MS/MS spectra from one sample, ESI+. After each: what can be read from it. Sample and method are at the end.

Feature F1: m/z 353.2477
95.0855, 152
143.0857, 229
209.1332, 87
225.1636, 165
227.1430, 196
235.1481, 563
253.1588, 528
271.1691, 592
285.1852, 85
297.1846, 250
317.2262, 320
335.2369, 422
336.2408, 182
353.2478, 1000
The ion is C24H33O2+. Class: Steroids and steroid derivatives. Possibly formed in the source. Confidence 0.97. Retention 237 s.
Peak formulas, by exact mass: 95.0855 C7H11+; 143.0857 C11H11+; 209.1332 C16H17+; 225.1636 C17H21+; 227.1430 C16H19O+; 235.1481 C18H19+; 253.1588 C18H21O+; 271.1691 C18H23O2+ (C6H10 lost); 285.1852 C19H25O2+ (C5H8 lost); 297.1846 C20H25O2+ (C4H8 lost); 317.2262 C24H29+ (2 H2O lost); 335.2369 C24H31O+ (H2O lost); 353.2478 precursor

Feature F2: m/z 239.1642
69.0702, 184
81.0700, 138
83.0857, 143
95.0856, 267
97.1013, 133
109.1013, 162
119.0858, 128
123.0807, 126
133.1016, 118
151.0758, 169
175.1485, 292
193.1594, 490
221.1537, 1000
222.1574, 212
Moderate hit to 3,4-Dimethyl-5-pentyl-2-furanpropanoic acid, CCCCCc1oc(CCC(=O)O)c(C)c1C; C14H22O3 as [M+H]+. The formula is firmer than the structure. Retention 245 s.
Peak formulas, by exact mass: 69.0702 C5H9+; 81.0700 C6H9+; 95.0856 C7H11+; 109.1013 C8H13+; 119.0858 C9H11+; 123.0807 C8H11O+; 133.1016 C10H13+; 151.0758 C9H11O2+ (C5H12O lost); 175.1485 C13H19+ (CH2O2 + H2O lost); 193.1594 C13H21O+ (CH2O2 lost); 221.1537 C14H21O2+ (H2O lost)

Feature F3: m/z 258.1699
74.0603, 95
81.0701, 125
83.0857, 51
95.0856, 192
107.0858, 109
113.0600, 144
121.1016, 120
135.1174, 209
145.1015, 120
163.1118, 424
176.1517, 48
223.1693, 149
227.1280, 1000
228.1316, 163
Likely formula C13H20O4 ([M+NH4]+, ion C13H24NO4+). Confidence 0.95. Retention 252 s.
Peak formulas, by exact mass: 81.0701 C6H9+; 83.0857 C6H11+; 95.0856 C7H11+; 107.0858 C8H11+; 113.0600 C6H9O2+; 121.1016 C9H13+; 135.1174 C10H15+; 145.1015 C11H13+; 163.1118 C11H15O+ (C2H9NO3 lost); 227.1280 C12H19O4+ (CH5N lost)

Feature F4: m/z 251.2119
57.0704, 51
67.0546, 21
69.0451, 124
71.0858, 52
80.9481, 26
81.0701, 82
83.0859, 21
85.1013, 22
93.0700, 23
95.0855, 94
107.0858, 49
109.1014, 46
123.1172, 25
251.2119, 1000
Likely formula C15H26N2O ([M+H]+, ion C15H27N2O+). Confidence 0.91. Retention 255 s.
Peak formulas, by exact mass: 57.0704 C4H9+; 67.0546 C5H7+; 69.0451 C3H5N2+; 71.0858 C5H11+; 81.0701 C6H9+; 83.0859 C6H11+; 85.1013 C6H13+; 93.0700 C7H9+; 95.0855 C7H11+; 107.0858 C8H11+; 109.1014 C8H13+; 123.1172 C9H15+; 251.2119 precursor
Candidates for C15H26N2O [M+H]+, with the chance of each: 1-imidazol-1-yldodecan-3-one, CCCCCCCCCC(=O)CCn1ccnc1: 0.53; other: 0.47

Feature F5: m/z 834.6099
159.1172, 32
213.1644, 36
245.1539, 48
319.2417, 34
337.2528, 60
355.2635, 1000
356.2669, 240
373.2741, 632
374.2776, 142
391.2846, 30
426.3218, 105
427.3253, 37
The ion is C48H84NO10+. Confidence 0.95. Retention 256 s.
Peak formulas, by exact mass: 245.1539 C16H21O2+; 337.2528 C24H33O+; 355.2635 C24H35O2+; 373.2741 C24H37O3+; 426.3218 C24H44NO5+

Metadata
Species: Mus musculus
Mass spectrometer: Q Exactive
Sample: time: 10 weeks; material: blood plasma
Data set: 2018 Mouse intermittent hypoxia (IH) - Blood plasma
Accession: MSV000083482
